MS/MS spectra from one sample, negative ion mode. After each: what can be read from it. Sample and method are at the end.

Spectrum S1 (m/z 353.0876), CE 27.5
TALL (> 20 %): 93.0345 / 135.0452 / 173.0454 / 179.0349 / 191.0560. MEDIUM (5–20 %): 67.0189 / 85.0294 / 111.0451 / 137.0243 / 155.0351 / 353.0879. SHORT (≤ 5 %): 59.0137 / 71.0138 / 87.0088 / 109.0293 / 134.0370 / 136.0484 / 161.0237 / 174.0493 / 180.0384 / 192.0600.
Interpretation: Neutral formula C16H18O9 ([M-H]-); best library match Cryptochlorogenic acid, SMILES O=C(C=Cc1ccc(O)c(O)c1)OC1C(O)CC(O)(C(=O)O)CC1O.
Peak assignments: m/z 59.0137 C2H3O2- acetate or sugar cross-ring ion; m/z 67.0189 C4H3O-; m/z 71.0138 C3H3O2-; m/z 85.0294 C4H5O2-; m/z 87.0088 C3H3O3-; m/z 93.0345 C6H5O-; m/z 109.0293 C6H5O2-; m/z 111.0451 C6H7O2-; m/z 135.0452 C8H7O2-; m/z 137.0243 C7H5O3-; m/z 155.0351 C7H7O4-; m/z 173.0454 C7H9O5-; m/z 179.0349 C9H7O4- caffeate; m/z 191.0560 C7H11O6- quinate; m/z 353.0879 C16H17O9- precursor

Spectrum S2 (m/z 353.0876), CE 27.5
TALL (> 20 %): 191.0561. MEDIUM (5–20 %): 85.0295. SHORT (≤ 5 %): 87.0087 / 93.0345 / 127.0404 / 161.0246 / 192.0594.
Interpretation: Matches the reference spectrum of Chlorogenic Acid. Formula C16H18O9, ion [M-H]-, structure O=C(C=Cc1ccc(O)c(O)c1)OC1CC(O)(C(=O)O)CC(O)C1O. The spectrum does not separate it from 1-Caffeoylquinic acid (O=C(C=Cc1ccc(O)c(O)c1)OC1(C(=O)O)CC(O)C(O)C(O)C1).
Peak assignments: m/z 85.0295 C4H5O2-; m/z 87.0087 C3H3O3-; m/z 93.0345 C6H5O-; m/z 127.0404 C6H7O3-; m/z 161.0246 C9H5O3-; m/z 191.0561 C7H11O6-

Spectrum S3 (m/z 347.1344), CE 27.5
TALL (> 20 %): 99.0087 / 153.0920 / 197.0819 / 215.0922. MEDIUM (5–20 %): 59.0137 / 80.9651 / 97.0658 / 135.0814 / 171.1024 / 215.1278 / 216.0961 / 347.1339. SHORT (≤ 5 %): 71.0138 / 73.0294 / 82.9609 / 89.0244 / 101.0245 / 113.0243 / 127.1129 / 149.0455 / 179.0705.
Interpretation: Ion formula C15H23O9-; adduct and structure open. Estimated probability 0.98.
Peak assignments: m/z 59.0137 C2H3O2-; m/z 71.0138 C3H3O2-; m/z 97.0658 C6H9O-; m/z 99.0087 C4H3O3-; m/z 101.0245 C4H5O3-; m/z 135.0814 C9H11O-; m/z 153.0920 C9H13O2-; m/z 171.1024 C9H15O3-; m/z 197.0819 C10H13O4-; m/z 215.0922 C10H15O5-; m/z 347.1339 C15H23O9- precursor

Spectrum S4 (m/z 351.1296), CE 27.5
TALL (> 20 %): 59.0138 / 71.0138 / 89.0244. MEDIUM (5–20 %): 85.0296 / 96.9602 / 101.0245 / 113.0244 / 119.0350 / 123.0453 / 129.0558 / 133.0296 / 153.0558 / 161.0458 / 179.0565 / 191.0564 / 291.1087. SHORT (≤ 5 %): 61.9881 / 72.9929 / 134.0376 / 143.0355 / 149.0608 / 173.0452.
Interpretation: Ion formula C14H23O10-; adduct and structure open. Estimated probability 1.00.
Peak assignments: m/z 59.0138 C2H3O2-; m/z 71.0138 C3H3O2-; m/z 72.9929 C2HO3-; m/z 85.0296 C4H5O2-; m/z 89.0244 C3H5O3-; m/z 101.0245 C4H5O3-; m/z 113.0244 C5H5O3-; m/z 119.0350 C4H7O4-; m/z 123.0453 C7H7O2-; m/z 129.0558 C6H9O3-; m/z 133.0296 C8H5O2-; m/z 149.0608 C9H9O2-; m/z 153.0558 C8H9O3-; m/z 161.0458 C6H9O5-; m/z 173.0452 C7H9O5-; m/z 179.0565 C6H11O6-; m/z 191.0564 C7H11O6-; m/z 291.1087 C12H19O8- (C2H4O2 lost)

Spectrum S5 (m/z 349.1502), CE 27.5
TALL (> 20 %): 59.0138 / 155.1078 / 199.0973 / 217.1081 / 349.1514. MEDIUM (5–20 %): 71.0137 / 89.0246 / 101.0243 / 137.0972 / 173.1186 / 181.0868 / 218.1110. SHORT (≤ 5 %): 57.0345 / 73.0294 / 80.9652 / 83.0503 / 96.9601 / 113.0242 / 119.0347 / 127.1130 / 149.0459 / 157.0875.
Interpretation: Likely formula C15H26O9 ([M-H]-, ion C15H25O9-). Estimated probability 0.98.
Peak assignments: m/z 57.0345 C3H5O-; m/z 59.0138 C2H3O2-; m/z 71.0137 C3H3O2-; m/z 83.0503 C5H7O-; m/z 89.0246 C3H5O3-; m/z 101.0243 C4H5O3-; m/z 113.0242 C5H5O3-; m/z 127.1130 C8H15O-; m/z 137.0972 C9H13O-; m/z 155.1078 C9H15O2-; m/z 173.1186 C9H17O3-; m/z 181.0868 C10H13O3-; m/z 199.0973 C10H15O4-; m/z 217.1081 C10H17O5-; m/z 349.1514 C15H25O9- precursor

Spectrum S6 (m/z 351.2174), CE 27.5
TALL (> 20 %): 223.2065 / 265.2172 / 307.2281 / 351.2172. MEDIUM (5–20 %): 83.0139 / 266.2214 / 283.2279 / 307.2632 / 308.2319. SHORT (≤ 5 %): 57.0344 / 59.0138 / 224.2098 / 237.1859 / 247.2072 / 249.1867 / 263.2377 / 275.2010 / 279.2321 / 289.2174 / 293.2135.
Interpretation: Ion formula C20H31O5-; adduct and structure open. Estimated probability 0.99.
Peak assignments: m/z 57.0344 C3H5O-; m/z 59.0138 C2H3O2-; m/z 83.0139 C4H3O2-; m/z 223.2065 C15H27O-; m/z 237.1859 C15H25O2-; m/z 265.2172 C17H29O2- (C3H2O3 lost); m/z 289.2174 C19H29O2- (CH2O3 lost); m/z 307.2281 C19H31O3- (CO2 lost); m/z 351.2172 C20H31O5- precursor

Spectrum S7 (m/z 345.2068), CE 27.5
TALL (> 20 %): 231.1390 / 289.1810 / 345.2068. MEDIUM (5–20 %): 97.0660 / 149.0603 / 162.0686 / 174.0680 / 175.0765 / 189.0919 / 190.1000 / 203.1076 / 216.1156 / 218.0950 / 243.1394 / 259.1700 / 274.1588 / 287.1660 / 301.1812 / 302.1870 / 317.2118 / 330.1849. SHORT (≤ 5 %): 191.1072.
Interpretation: Ion formula C21H29O4-; adduct and structure open. Estimated probability 1.00.
Peak assignments: m/z 97.0660 C6H9O-; m/z 149.0603 C9H9O2-; m/z 162.0686 C10H10O2-•; m/z 175.0765 C11H11O2-; m/z 189.0919 C12H13O2-; m/z 190.1000 C12H14O2-•; m/z 203.1076 C13H15O2-; m/z 216.1156 C14H16O2-•; m/z 218.0950 C13H14O3-•; m/z 231.1390 C15H19O2-; m/z 243.1394 C16H19O2-; m/z 274.1588 C17H22O3-•; m/z 287.1660 C18H23O3- (C3H6O lost); m/z 289.1810 C18H25O3- (C3H4O lost); m/z 301.1812 C19H25O3- (C2H4O lost); m/z 330.1849 C20H26O4-•; m/z 345.2068 C21H29O4- precursor

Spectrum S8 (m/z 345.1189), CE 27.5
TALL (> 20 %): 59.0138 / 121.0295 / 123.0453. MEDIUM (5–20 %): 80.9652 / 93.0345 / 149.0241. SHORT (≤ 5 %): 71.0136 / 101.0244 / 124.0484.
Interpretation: Putatively Salicin (C13H18O7, [M+CH3COO]-): C1(O)C(O)C(CO)OC(Oc2ccccc2CO)C1O Regioisomers cannot be ruled out by MS2.
Peak assignments: m/z 59.0138 C2H3O2-; m/z 93.0345 C6H5O-; m/z 121.0295 C7H5O2-; m/z 123.0453 C7H7O2-

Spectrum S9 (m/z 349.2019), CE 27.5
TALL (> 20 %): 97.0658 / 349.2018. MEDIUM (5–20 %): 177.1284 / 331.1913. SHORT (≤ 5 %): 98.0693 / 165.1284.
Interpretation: Ion formula C20H29O5-; adduct and structure open. Estimated probability 0.95.
Peak assignments: m/z 97.0658 C6H9O-; m/z 177.1284 C12H17O-; m/z 349.2018 C20H29O5- precursor

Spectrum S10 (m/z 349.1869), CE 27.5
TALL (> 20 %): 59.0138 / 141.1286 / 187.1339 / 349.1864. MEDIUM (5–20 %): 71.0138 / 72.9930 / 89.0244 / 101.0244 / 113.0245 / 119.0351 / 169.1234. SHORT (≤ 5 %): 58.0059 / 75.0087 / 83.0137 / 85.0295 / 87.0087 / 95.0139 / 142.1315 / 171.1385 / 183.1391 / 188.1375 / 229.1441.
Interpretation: Likely formula C16H30O8 ([M-H]-, ion C16H29O8-). Class: Fatty Acyls. Estimated probability 0.99.
Peak assignments: m/z 59.0138 C2H3O2-; m/z 71.0138 C3H3O2-; m/z 72.9930 C2HO3-; m/z 85.0295 C4H5O2-; m/z 89.0244 C3H5O3-; m/z 101.0244 C4H5O3-; m/z 113.0245 C5H5O3-; m/z 119.0351 C4H7O4-; m/z 141.1286 C9H17O-; m/z 169.1234 C10H17O2-; m/z 187.1339 C10H19O3-; m/z 349.1864 C16H29O8- precursor
Possible structures for C16H30O8 [M-H]- (probability): 0.16 CCCCCCCCC(OC1OC(CO)C(O)C(O)C1O)C(=O)O (in silico); 0.84 not listed

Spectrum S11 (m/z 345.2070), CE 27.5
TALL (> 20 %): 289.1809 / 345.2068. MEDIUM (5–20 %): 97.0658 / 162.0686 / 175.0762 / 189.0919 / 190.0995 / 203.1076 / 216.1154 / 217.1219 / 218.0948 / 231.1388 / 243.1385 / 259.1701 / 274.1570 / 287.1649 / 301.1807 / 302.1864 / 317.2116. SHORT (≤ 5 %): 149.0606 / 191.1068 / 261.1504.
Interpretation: Ion formula C21H29O4-; adduct and structure open. Estimated probability 1.00.
Peak assignments: m/z 97.0658 C6H9O-; m/z 149.0606 C9H9O2-; m/z 162.0686 C10H10O2-•; m/z 175.0762 C11H11O2-; m/z 189.0919 C12H13O2-; m/z 190.0995 C12H14O2-•; m/z 203.1076 C13H15O2-; m/z 216.1154 C14H16O2-•; m/z 218.0948 C13H14O3-•; m/z 231.1388 C15H19O2-; m/z 261.1504 C16H21O3- (C5H8O lost); m/z 289.1809 C18H25O3- (C3H4O lost); m/z 345.2068 C21H29O4- precursor

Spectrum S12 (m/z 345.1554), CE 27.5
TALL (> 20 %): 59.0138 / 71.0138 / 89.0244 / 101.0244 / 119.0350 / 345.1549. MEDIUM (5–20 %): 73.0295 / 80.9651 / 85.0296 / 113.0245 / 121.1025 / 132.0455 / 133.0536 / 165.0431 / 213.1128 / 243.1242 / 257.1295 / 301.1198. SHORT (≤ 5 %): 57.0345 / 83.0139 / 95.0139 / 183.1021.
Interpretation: Ion formula C16H25O8-; adduct and structure open. Estimated probability 1.00.
Peak assignments: m/z 57.0345 C3H5O-; m/z 59.0138 C2H3O2-; m/z 71.0138 C3H3O2-; m/z 73.0295 C3H5O2-; m/z 83.0139 C4H3O2-; m/z 85.0296 C4H5O2-; m/z 89.0244 C3H5O3-; m/z 95.0139 C5H3O2-; m/z 101.0244 C4H5O3-; m/z 113.0245 C5H5O3-; m/z 119.0350 C4H7O4-; m/z 121.1025 C9H13-; m/z 243.1242 C12H19O5-; m/z 345.1549 C16H25O8- precursor

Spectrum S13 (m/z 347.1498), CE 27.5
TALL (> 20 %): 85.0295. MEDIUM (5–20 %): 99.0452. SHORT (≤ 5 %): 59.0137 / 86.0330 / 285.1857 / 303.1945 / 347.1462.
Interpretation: Likely formula C19H24O6 ([M-H]-, ion C19H23O6-). Estimated probability 0.96.
Peak assignments: m/z 85.0295 C4H5O2-; m/z 99.0452 C5H7O2-

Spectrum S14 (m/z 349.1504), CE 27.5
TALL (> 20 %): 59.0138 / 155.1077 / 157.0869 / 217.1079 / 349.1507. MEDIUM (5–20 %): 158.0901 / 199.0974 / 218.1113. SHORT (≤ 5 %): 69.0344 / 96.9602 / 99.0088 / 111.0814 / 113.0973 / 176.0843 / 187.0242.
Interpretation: Likely formula C15H26O9 ([M-H]-, ion C15H25O9-). Estimated probability 0.95.
Peak assignments: m/z 59.0138 C2H3O2-; m/z 155.1077 C9H15O2-; m/z 157.0869 C8H13O3-; m/z 199.0974 C10H15O4-; m/z 217.1079 C10H17O5-; m/z 349.1507 C15H25O9- precursor

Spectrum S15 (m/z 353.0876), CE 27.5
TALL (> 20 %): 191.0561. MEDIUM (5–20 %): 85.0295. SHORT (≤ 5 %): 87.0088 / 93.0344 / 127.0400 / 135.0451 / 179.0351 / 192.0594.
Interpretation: Putatively Chlorogenic Acid (C16H18O9, [M-H]-): Oc1ccc(C=CC(=O)OC2CC(O)(C(=O)O)CC(O)C2O)cc1O Could also be 1-Caffeoylquinic acid (O=C(C=Cc1ccc(O)c(O)c1)OC1(C(=O)O)CC(O)C(O)C(O)C1).
Peak assignments: m/z 85.0295 C4H5O2-; m/z 87.0088 C3H3O3-; m/z 93.0344 C6H5O-; m/z 127.0400 C6H7O3-; m/z 135.0451 C8H7O2-; m/z 191.0561 C7H11O6-

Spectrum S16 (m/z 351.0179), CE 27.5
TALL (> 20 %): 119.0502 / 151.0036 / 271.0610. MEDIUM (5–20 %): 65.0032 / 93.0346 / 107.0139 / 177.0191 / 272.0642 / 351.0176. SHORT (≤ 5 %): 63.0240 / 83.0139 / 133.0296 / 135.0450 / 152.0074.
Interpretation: Likely formula C15H12O8S ([M-H]-, ion C15H11O8S-). Estimated probability 1.00.
Peak assignments: m/z 65.0032 C4HO-; m/z 83.0139 C4H3O2-; m/z 93.0346 C6H5O-; m/z 119.0502 C8H7O-; m/z 177.0191 C9H5O4-; m/z 271.0610 C15H11O5- (SO3 lost); m/z 351.0176 C15H11O8S- precursor

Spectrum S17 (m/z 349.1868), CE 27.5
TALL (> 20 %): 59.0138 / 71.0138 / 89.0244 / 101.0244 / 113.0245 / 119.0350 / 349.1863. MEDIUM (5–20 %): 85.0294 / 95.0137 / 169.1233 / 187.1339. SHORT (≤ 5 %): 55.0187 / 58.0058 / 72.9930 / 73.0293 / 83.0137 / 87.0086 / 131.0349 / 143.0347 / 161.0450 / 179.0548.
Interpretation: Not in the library, but it fragments like 2-(6-hydroxy-2,6-dimethylocta-2,7-dienoxy)-6-(hydroxymethyl)oxane-3,4,5-triol (C=CC(C)(O)CCC=C(C)COC1OC(CO)C(O)C(O)C1O) offset by +18.0106 = +H2O. Ion formula C16H29O8-. Most simply water added: a hydrated form, or a less dehydrated ion of the same compound, position undetermined.
Peak assignments: m/z 55.0187 C3H3O-; m/z 59.0138 C2H3O2-; m/z 71.0138 C3H3O2-; m/z 72.9930 C2HO3-; m/z 73.0293 C3H5O2-; m/z 83.0137 C4H3O2-; m/z 85.0294 C4H5O2-; m/z 87.0086 C3H3O3-; m/z 89.0244 C3H5O3-; m/z 95.0137 C5H3O2-; m/z 101.0244 C4H5O3-; m/z 113.0245 C5H5O3-; m/z 119.0350 C4H7O4-; m/z 131.0349 C5H7O4-; m/z 143.0347 C6H7O4-; m/z 169.1233 C10H17O2-; m/z 187.1339 C10H19O3-; m/z 349.1863 C16H29O8- precursor

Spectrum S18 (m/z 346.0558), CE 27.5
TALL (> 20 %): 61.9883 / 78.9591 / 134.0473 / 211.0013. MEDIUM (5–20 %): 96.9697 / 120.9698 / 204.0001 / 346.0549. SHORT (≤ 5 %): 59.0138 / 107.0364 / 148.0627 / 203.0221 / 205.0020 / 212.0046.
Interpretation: [M-H]- of C10H14N5O7P. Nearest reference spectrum 3'-AMP, Nc1ncnc2c1ncn2C1OC(CO)C(OP(=O)(O)O)C1O; the fit is partial, so an isomer is as likely.
Peak assignments: m/z 78.9591 O3P-; m/z 96.9697 H2O4P-; m/z 107.0364 C4H3N4-; m/z 120.9698 C2H2O4P-; m/z 134.0473 C5H4N5-; m/z 211.0013 C5H8O7P-; m/z 346.0549 C10H13N5O7P- precursor

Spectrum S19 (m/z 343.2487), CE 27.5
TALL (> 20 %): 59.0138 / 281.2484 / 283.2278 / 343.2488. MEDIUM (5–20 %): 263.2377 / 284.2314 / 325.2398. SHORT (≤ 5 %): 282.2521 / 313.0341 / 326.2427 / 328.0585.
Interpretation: Ion formula C19H35O5-; adduct and structure open. Estimated probability 1.00.
Peak assignments: m/z 59.0138 C2H3O2-; m/z 283.2278 C17H31O3- (C2H4O2 lost); m/z 325.2398 C19H33O4- (H2O lost); m/z 343.2488 C19H35O5- precursor

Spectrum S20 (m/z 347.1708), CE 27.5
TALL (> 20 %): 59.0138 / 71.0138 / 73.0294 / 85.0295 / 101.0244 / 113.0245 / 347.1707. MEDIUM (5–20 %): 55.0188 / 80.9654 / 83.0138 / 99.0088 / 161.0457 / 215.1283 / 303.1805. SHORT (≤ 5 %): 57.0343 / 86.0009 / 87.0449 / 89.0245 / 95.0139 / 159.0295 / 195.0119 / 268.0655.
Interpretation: Likely formula C16H28O8 ([M-H]-, ion C16H27O8-). Estimated probability 0.95.
Peak assignments: m/z 55.0188 C3H3O-; m/z 57.0343 C3H5O-; m/z 59.0138 C2H3O2-; m/z 71.0138 C3H3O2-; m/z 73.0294 C3H5O2-; m/z 83.0138 C4H3O2-; m/z 85.0295 C4H5O2-; m/z 87.0449 C4H7O2-; m/z 89.0245 C3H5O3-; m/z 95.0139 C5H3O2-; m/z 99.0088 C4H3O3-; m/z 101.0244 C4H5O3-; m/z 113.0245 C5H5O3-; m/z 159.0295 C6H7O5-; m/z 161.0457 C6H9O5-; m/z 347.1707 C16H27O8- precursor

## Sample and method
Source given for the study: Helianthus annuus
Mass spectrometer: Q Exactive
Project: Reference metabolome of Helianthus annuus, several tissues, redundant spectra removed
